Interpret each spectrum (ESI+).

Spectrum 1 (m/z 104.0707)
Very strong (above 50% of base peak): 58.0658 [C3H8N+ loss of CH2O2]
Strong (15-50%): 104.0710 [C4H10NO2+ (precursor)] / 86.0605 [C4H8NO+ loss of H2O]
Medium (4-15%): 79.8684
Assignment: Ion formula C4H10NO2+; adduct and structure open. (p = 0.92). It comes off at 11.6 min. CE 35.
Possible structures for C4H9NO2 [M+H]+ (probability): 2-(dimethylamino)-2-hydroxyacetaldehyde, CN(C)C(O)C=O: 12% | Dimethylglycine, CN(C)CC(=O)O: 10% | N-methyl-2-oxopropan-1-amine oxide, CC(=O)C[NH+](C)[O-]: 8% | none of these: 70%

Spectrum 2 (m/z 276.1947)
Very strong (above 50% of base peak): 234.1849 [C15H24NO+ loss of C2H2O]
Strong (15-50%): 233.1900 [C16H25O+ loss of HNCO]
Medium (4-15%): 177.1274 [C12H17O+ loss of C5H9NO] / 57.0705 [C4H9+]
Weak (below 4%): 216.1435
Assignment: Ion formula C17H26NO2+; adduct and structure open. (p = 0.99). It comes off at 11.6 min. CE 35.

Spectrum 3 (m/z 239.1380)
Very strong (above 50% of base peak): 193.1332 [C11H17N2O+ loss of CH2O2]
Strong (15-50%): 239.1384 [C12H19N2O3+ (precursor)] / 212.1274 [C11H18NO3+ loss of HCN] / 165.1388 [C10H17N2+ loss of C2H2O3]
Medium (4-15%): 221.1278 [C12H17N2O2+ loss of H2O] / 176.1072 [C11H14NO+ loss of CH5NO2] / 166.1227 [C10H16NO+ loss of C2H3NO2] / 91.0546 [C7H7+ loss of C5H12N2O3] / 146.8991 / 110.0599 [C6H8NO+ loss of C6H11NO2]
Weak (below 4%): 56.0500
Assignment: Ion formula C12H19N2O3+; adduct and structure open. Likely class: Carboxylic acids and derivatives. (p = 0.98). It comes off at 11.8 min. CE 35.
Possible structures for C12H18N2O3 [M+H]+ (probability): O=C(O)C1C2CNCC(C2)C2CCCC(=O)N21: 4% | 2-amino-6-(2-formyl-5-methylpyrrol-1-yl)hexanoic acid, Cc1ccc(C=O)n1CCCCC(N)C(=O)O (in silico): 4% | O=C(O)C1CC2(CN1)CC1(CCCC1)NC2=O: 3% | none of these: 89%

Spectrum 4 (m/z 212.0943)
Very strong (above 50% of base peak): 212.0946 [C7H18NO4S+ (precursor)]
Medium (4-15%): 90.0916 [C4H12NO+ loss of C3H6O3S] / 123.0109 [C3H7O3S+ loss of C4H11NO] / 168.0685 [C5H14NO3S+ loss of C2H4O] / 72.0813 [C4H10N+ loss of C3H8O4S]
Weak (below 4%): 58.0658 [C3H8N+ loss of C4H10O4S] / 164.0366 [C5H10NO3S+ loss of C2H8O] / 141.0211 [C3H9O4S+ loss of C4H9N] / 88.0759 [C4H10NO+ loss of C3H8O3S] / 59.0497 [C3H7O+ loss of C4H11NO3S]
Assignment: Ion formula C7H18NO4S+; adduct and structure open. Likely class: Organic sulfonic acids and derivatives. (p = 1.00). It comes off at 11.9 min. CE 35.

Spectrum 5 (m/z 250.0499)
Very strong (above 50% of base peak): 160.9668 [C3H6KO3S+ loss of C4H11NO] / 250.0519 [C7H17KNO4S+ (precursor)]
Strong (15-50%): 207.1286 / 104.8915
Assignment: Ion formula C7H17KNO4S+; adduct and structure open. This ion alone may not settle the call. (p = 0.98). It comes off at 11.9 min. CE 35.

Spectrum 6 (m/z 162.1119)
Very strong (above 50% of base peak): 162.1122 [C7H16NO3+ (precursor)]
Strong (15-50%): 103.0391 [C4H7O3+ loss of C3H9N]
Medium (4-15%): 60.0815 [C3H10N+ loss of C4H6O3] / 102.0916 [C5H12NO+ loss of C2H4O2]
Weak (below 4%): 85.0288 [C4H5O2+ loss of C3H11NO] / 144.0663 / 72.0816 [C4H10N+ loss of C3H6O3] / 85.0846 / 60.0840
Assignment: Ion formula C7H16NO3+; adduct and structure open. (p = 1.00). It comes off at 12.0 min. CE 35.

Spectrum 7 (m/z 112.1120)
Very strong (above 50% of base peak): 112.1121 [C7H14N+ (precursor)] / 95.0858 [C7H11+ loss of NH3]
Medium (4-15%): 67.0548 [C5H7+ loss of C2H7N]
Weak (below 4%): 95.0608 / 93.0702
Assignment: Ion formula C7H14N+; adduct and structure open. (p = 1.00). It comes off at 12.0 min. CE 35.

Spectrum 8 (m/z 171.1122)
Very strong (above 50% of base peak): 171.1124 [C8H15N2O2+ (precursor)] / 125.1072 [C7H13N2+ loss of CH2O2]
Strong (15-50%): 89.0713 [C3H9N2O+ loss of C5H6O]
Medium (4-15%): 72.0449 [C3H6NO+ loss of C5H9NO] / 126.0912 [C7H12NO+ loss of CH3NO] / 154.0857 [C8H12NO2+ loss of NH3]
Weak (below 4%): 83.0858 [C6H11+ loss of C2H4N2O2] / 114.0911 [C6H12NO+ loss of C2H3NO] / 108.0806 / 100.0760 / 153.1013 / 142.0861 / 85.0412
Assignment: Ion formula C8H15N2O2+; adduct and structure open. (p = 0.99). It comes off at 12.0 min. CE 35.

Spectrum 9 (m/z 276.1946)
Very strong (above 50% of base peak): 234.1849 [C15H24NO+ loss of C2H2O]
Medium (4-15%): 177.1273 [C12H17O+ loss of C5H9NO] / 233.1901 [C16H25O+ loss of HNCO] / 57.0705 [C4H9+]
Weak (below 4%): 161.0953 / 132.9711 / 100.8890 / 128.9532
Assignment: Ion formula C17H26NO2+; adduct and structure open. (p = 0.93). It comes off at 12.1 min. CE 35.
Possible structures for C17H25NO2 [M+H]+ (probability): CC(C)(C)c1cc(C2CC(=O)N2)cc(C(C)(C)C)c1O (in silico): 10% | 3-(3,5-ditert-butyl-2-hydroxyphenyl)prop-2-enamide, CC(C)(C)c1cc(C=CC(N)=O)c(O)c(C(C)(C)C)c1: 3% | none of these: 87%

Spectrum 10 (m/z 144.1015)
Very strong (above 50% of base peak): 144.1017 [C7H14NO2+ (precursor)] / 84.0812 [C5H10N+ loss of C2H4O2]
Medium (4-15%): 98.0967 [C6H12N+ loss of CH2O2]
Weak (below 4%): 69.0584
Assignment: Ion formula C7H14NO2+; adduct and structure open. (p = 0.99). It comes off at 12.1 min. CE 35.

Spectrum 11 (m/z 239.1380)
Very strong (above 50% of base peak): 193.1334 [C11H17N2O+ loss of CH2O2]
Strong (15-50%): 165.1381 [C10H17N2+ loss of C2H2O3] / 239.1381 [C12H19N2O3+ (precursor)] / 212.1279 [C11H18NO3+ loss of HCN]
Medium (4-15%): 221.1274 [C12H17N2O2+ loss of H2O] / 91.0545 [C7H7+ loss of C5H12N2O3] / 166.1224 [C10H16NO+ loss of C2H3NO2] / 176.1066 [C11H14NO+ loss of CH5NO2]
Assignment: Ion formula C12H19N2O3+; adduct and structure open. Likely class: Carboxylic acids and derivatives. (p = 0.98). It comes off at 12.3 min. CE 35.
Possible structures for C12H18N2O3 [M+H]+ (probability): O=C(O)C1C2CNCC(C2)C2CCCC(=O)N21: 4% | 2-amino-6-(2-formyl-5-methylpyrrol-1-yl)hexanoic acid, Cc1ccc(C=O)n1CCCCC(N)C(=O)O (in silico): 4% | O=C(O)C1CC2(CN1)CC1(CCCC1)NC2=O: 3% | none of these: 89%

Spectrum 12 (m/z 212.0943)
Very strong (above 50% of base peak): 212.0946 [C7H18NO4S+ (precursor)]
Medium (4-15%): 90.0917 [C4H12NO+ loss of C3H6O3S] / 123.0110 [C3H7O3S+ loss of C4H11NO] / 168.0685 [C5H14NO3S+ loss of C2H4O] / 72.0813 [C4H10N+ loss of C3H8O4S]
Weak (below 4%): 58.0658 [C3H8N+ loss of C4H10O4S] / 164.0372 [C5H10NO3S+ loss of C2H8O]
Assignment: Ion formula C7H18NO4S+; adduct and structure open. Likely class: Organic sulfonic acids and derivatives. (p = 1.00). It comes off at 12.3 min. CE 35.

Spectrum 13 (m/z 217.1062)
Very strong (above 50% of base peak): 155.0698 [C8H11O3+ loss of C2H6O2] / 111.0438 [C6H7O2+ loss of C4H10O3] / 173.0800 [C8H13O4+ loss of C2H4O]
Strong (15-50%): 217.1077 [C10H17O5+ (precursor)] / 129.0545 [C6H9O3+ loss of C4H8O2] / 83.0494 [C5H7O+ loss of C5H10O4] / 101.0598 [C5H9O2+ loss of C5H8O3] / 111.0374
Medium (4-15%): 95.8873 / 51.0183
Assignment: Ion C10H17O5+, likely [M+H]+ of C10H16O5; structure open. (p = 0.80). It comes off at 12.3 min. CE 35.
Possible structures (probability): Lactone G (AA-DEG), O=C1CCCCC(=O)OCCOCCO1 as [M+H]+: 30% | bis(2-hydroxyethyl) hexanedioate, O=C(CCCCC(=O)OCCO)OCCO as [M+H-H2O]+: 17% | none of these: 53%

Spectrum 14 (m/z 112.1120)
Very strong (above 50% of base peak): 112.1121 [C7H14N+ (precursor)] / 95.0858 [C7H11+ loss of NH3]
Medium (4-15%): 67.0548 [C5H7+ loss of C2H7N]
Weak (below 4%): 95.0608 / 93.0700
Assignment: Ion formula C7H14N+; adduct and structure open. (p = 1.00). It comes off at 12.4 min. CE 35.

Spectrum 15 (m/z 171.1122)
Very strong (above 50% of base peak): 171.1124 [C8H15N2O2+ (precursor)]
Strong (15-50%): 125.1072 [C7H13N2+ loss of CH2O2] / 89.0713 [C3H9N2O+ loss of C5H6O]
Medium (4-15%): 72.0449 [C3H6NO+ loss of C5H9NO] / 126.0914 [C7H12NO+ loss of CH3NO] / 114.0913 [C6H12NO+ loss of C2H3NO]
Weak (below 4%): 142.0858 [C7H12NO2+ loss of CH3N] / 154.0859 [C8H12NO2+ loss of NH3] / 83.0858 [C6H11+ loss of C2H4N2O2] / 108.0807 [C7H10N+ loss of CH5NO2] / 153.1024 [C8H13N2O+ loss of H2O] / 135.9120 / 156.9799
Assignment: Ion formula C8H15N2O2+; adduct and structure open. (p = 0.99). It comes off at 12.4 min. CE 35.

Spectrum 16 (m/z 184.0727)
Very strong (above 50% of base peak): 184.0731 [C5H15NO4P+ (precursor)] / 86.0966 [C5H12N+ loss of H3PO4]
Strong (15-50%): 124.9998 [C2H6O4P+ loss of C3H9N]
Medium (4-15%): 90.0590 / 81.8868
Assignment: Ion formula C5H15NO4P+; adduct and structure open. Likely class: Organic phosphoric acids and derivatives. (p = 0.92). It comes off at 12.5 min. CE 35.

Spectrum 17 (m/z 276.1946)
Very strong (above 50% of base peak): 234.1845 [C15H24NO+ loss of C2H2O]
Strong (15-50%): 233.1897 [C16H25O+ loss of HNCO]
Medium (4-15%): 84.0447 [C4H6NO+ loss of C13H20O] / 177.1273 [C12H17O+ loss of C5H9NO] / 234.2064 / 57.0706 [C4H9+] / 128.0354 / 102.0552 [C4H8NO2+ loss of C13H18] / 156.0285 / 138.0190
Weak (below 4%): 141.1508 / 217.1566 / 168.2153
Assignment: Ion formula C17H26NO2+; adduct and structure open. (p = 0.93). It comes off at 12.6 min. CE 35.
Possible structures for C17H25NO2 [M+H]+ (probability): CC(C)(C)c1cc(C2CC(=O)N2)cc(C(C)(C)C)c1O (in silico): 10% | 3-(3,5-ditert-butyl-2-hydroxyphenyl)prop-2-enamide, CC(C)(C)c1cc(C=CC(N)=O)c(O)c(C(C)(C)C)c1: 3% | none of these: 87%

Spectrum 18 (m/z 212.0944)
Very strong (above 50% of base peak): 212.0946 [C7H18NO4S+ (precursor)]
Medium (4-15%): 90.0917 [C4H12NO+ loss of C3H6O3S] / 123.0110 [C3H7O3S+ loss of C4H11NO] / 72.0813 [C4H10N+ loss of C3H8O4S] / 168.0685 [C5H14NO3S+ loss of C2H4O]
Weak (below 4%): 58.0658 [C3H8N+ loss of C4H10O4S] / 164.0374 [C5H10NO3S+ loss of C2H8O] / 141.0211 [C3H9O4S+ loss of C4H9N] / 88.0760 [C4H10NO+ loss of C3H8O3S]
Assignment: Ion formula C7H18NO4S+; adduct and structure open. Likely class: Organic sulfonic acids and derivatives. (p = 1.00). It comes off at 12.7 min. CE 35.

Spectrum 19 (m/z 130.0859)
Very strong (above 50% of base peak): 84.0812 [C5H10N+ loss of CH2O2]
Strong (15-50%): 130.0861 [C6H12NO2+ (precursor)]
Weak (below 4%): 84.0448
Assignment: Ion C6H12NO2+, likely [M+H]+ of C6H11NO2; structure open. Likely class: Carboxylic acids and derivatives. (p = 0.96). It comes off at 12.7 min. CE 35.
Possible structures for C6H11NO2 [M+H]+ (probability): Pipecolic acid, O=C(O)C1CCCCN1: 9% | cycloleucine, NC1(C(=O)O)CCCC1: 4% | none of these: 87%

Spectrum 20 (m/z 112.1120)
Very strong (above 50% of base peak): 112.1121 [C7H14N+ (precursor)] / 95.0858 [C7H11+ loss of NH3]
Medium (4-15%): 95.0607 / 67.0548 [C5H7+ loss of C2H7N]
Weak (below 4%): 93.0701
Assignment: Ion formula C7H14N+; adduct and structure open. (p = 1.00). It comes off at 12.8 min. CE 35.

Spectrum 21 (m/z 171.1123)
Very strong (above 50% of base peak): 171.1125 [C8H15N2O2+ (precursor)] / 125.1072 [C7H13N2+ loss of CH2O2]
Strong (15-50%): 89.0712 [C3H9N2O+ loss of C5H6O]
Medium (4-15%): 72.0449 [C3H6NO+ loss of C5H9NO] / 126.0911 [C7H12NO+ loss of CH3NO] / 83.0857 [C6H11+ loss of C2H4N2O2] / 114.0913 [C6H12NO+ loss of C2H3NO] / 154.0859 [C8H12NO2+ loss of NH3]
Weak (below 4%): 142.0857 [C7H12NO2+ loss of CH3N] / 108.0808 [C7H10N+ loss of CH5NO2] / 56.0343 / 92.9426 / 81.0849 / 94.1283
Assignment: Ion formula C8H15N2O2+; adduct and structure open. (p = 0.99). It comes off at 12.8 min. CE 35.

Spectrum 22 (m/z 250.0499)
Very strong (above 50% of base peak): 160.9669 [C3H6KO3S+ loss of C4H11NO] / 250.0507 [C7H17KNO4S+ (precursor)]
Strong (15-50%): 130.8411 / 100.9134 / 109.0754
Assignment: Ion formula C7H17KNO4S+; adduct and structure open. This ion alone may not settle the call. (p = 0.98). It comes off at 12.8 min. CE 35.

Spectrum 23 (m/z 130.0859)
Very strong (above 50% of base peak): 84.0812 [C5H10N+ loss of CH2O2]
Strong (15-50%): 90.0553 [C3H8NO2+ loss of C3H4] / 86.0880 / 86.0969 [C5H12N+ loss of CO2]
Medium (4-15%): 85.0847 / 60.0384 / 60.0084 [CH2NO2+ loss of C5H10]
Assignment: Ion formula C6H12NO2+; adduct and structure open. Likely class: Carboxylic acids and derivatives. (p = 0.99). It comes off at 12.9 min. CE 35.
Possible structures for C6H11NO2 [M+H]+ (probability): 2-(prop-1-en-2-ylamino)propanoic acid, C=C(C)NC(C)C(=O)O: 41% | none of these: 59%

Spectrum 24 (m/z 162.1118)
Very strong (above 50% of base peak): 162.1121 [C7H16NO3+ (precursor)]
Strong (15-50%): 103.0393 [C4H7O3+ loss of C3H9N]
Medium (4-15%): 60.0814 [C3H10N+ loss of C4H6O3] / 102.0917 [C5H12NO+ loss of C2H4O2]
Weak (below 4%): 85.0845 / 56.0826
Assignment: Ion formula C7H16NO3+; adduct and structure open. (p = 1.00). It comes off at 13.0 min. CE 35.

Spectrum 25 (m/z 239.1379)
Very strong (above 50% of base peak): 193.1333 [C11H17N2O+ loss of CH2O2]
Strong (15-50%): 239.1386 [C12H19N2O3+ (precursor)] / 165.1385 [C10H17N2+ loss of C2H2O3] / 212.1281 [C11H18NO3+ loss of HCN]
Medium (4-15%): 176.1072 [C11H14NO+ loss of CH5NO2] / 166.1216 [C10H16NO+ loss of C2H3NO2] / 91.0542 [C7H7+ loss of C5H12N2O3] / 56.0499 [C3H6N+ loss of C9H13NO3] / 148.1110 [C10H14N+ loss of C2H5NO3]
Assignment: Ion formula C12H19N2O3+; adduct and structure open. Likely class: Carboxylic acids and derivatives. (p = 0.98). It comes off at 13.0 min. CE 35.
Possible structures for C12H18N2O3 [M+H]+ (probability): O=C(O)C1C2CNCC(C2)C2CCCC(=O)N21: 4% | 2-amino-6-(2-formyl-5-methylpyrrol-1-yl)hexanoic acid, Cc1ccc(C=O)n1CCCCC(N)C(=O)O (in silico): 4% | O=C(O)C1CC2(CN1)CC1(CCCC1)NC2=O: 3% | none of these: 89%

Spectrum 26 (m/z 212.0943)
Very strong (above 50% of base peak): 212.0946 [C7H18NO4S+ (precursor)]
Medium (4-15%): 90.0916 [C4H12NO+ loss of C3H6O3S] / 123.0110 [C3H7O3S+ loss of C4H11NO] / 168.0686 [C5H14NO3S+ loss of C2H4O]
Weak (below 4%): 72.0813 [C4H10N+ loss of C3H8O4S] / 58.0658 [C3H8N+ loss of C4H10O4S] / 164.0374 [C5H10NO3S+ loss of C2H8O] / 141.0211 [C3H9O4S+ loss of C4H9N]
Assignment: Ion formula C7H18NO4S+; adduct and structure open. Likely class: Organic sulfonic acids and derivatives. (p = 1.00). It comes off at 13.2 min. CE 35.

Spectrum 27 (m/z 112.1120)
Very strong (above 50% of base peak): 112.1121 [C7H14N+ (precursor)] / 95.0858 [C7H11+ loss of NH3]
Medium (4-15%): 95.0607 / 67.0548 [C5H7+ loss of C2H7N]
Weak (below 4%): 93.0701
Assignment: Ion formula C7H14N+; adduct and structure open. (p = 1.00). It comes off at 13.2 min. CE 35.

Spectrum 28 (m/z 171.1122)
Very strong (above 50% of base peak): 171.1125 [C8H15N2O2+ (precursor)] / 125.1073 [C7H13N2+ loss of CH2O2]
Strong (15-50%): 89.0713 [C3H9N2O+ loss of C5H6O]
Medium (4-15%): 72.0449 [C3H6NO+ loss of C5H9NO] / 154.0858 [C8H12NO2+ loss of NH3] / 142.0862 [C7H12NO2+ loss of CH3N]
Weak (below 4%): 126.0910 [C7H12NO+ loss of CH3NO] / 83.0860 [C6H11+ loss of C2H4N2O2] / 114.0915 [C6H12NO+ loss of C2H3NO] / 153.1021
Assignment: Ion formula C8H15N2O2+; adduct and structure open. (p = 0.99). It comes off at 13.3 min. CE 35.

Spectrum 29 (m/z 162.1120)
Very strong (above 50% of base peak): 162.1122 [C7H16NO3+ (precursor)]
Strong (15-50%): 103.0393 [C4H7O3+ loss of C3H9N]
Medium (4-15%): 60.0814 [C3H10N+ loss of C4H6O3] / 102.0916 [C5H12NO+ loss of C2H4O2]
Weak (below 4%): 120.8589 / 138.0746 / 54.0471
Assignment: Ion formula C7H16NO3+; adduct and structure open. (p = 1.00). It comes off at 13.4 min. CE 35.

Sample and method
Sample origin: Mus musculus
Mass spectrometer: Thermo Q Exactive Orbitrap
Sample metadata: material: placenta; method: HILIC, polarity switching, 13C-glucose tracing; genotype: wild type; chromatography: HILIC; SeQuant ZIC-HILIC (150 x 2.1mm,5um)
Project: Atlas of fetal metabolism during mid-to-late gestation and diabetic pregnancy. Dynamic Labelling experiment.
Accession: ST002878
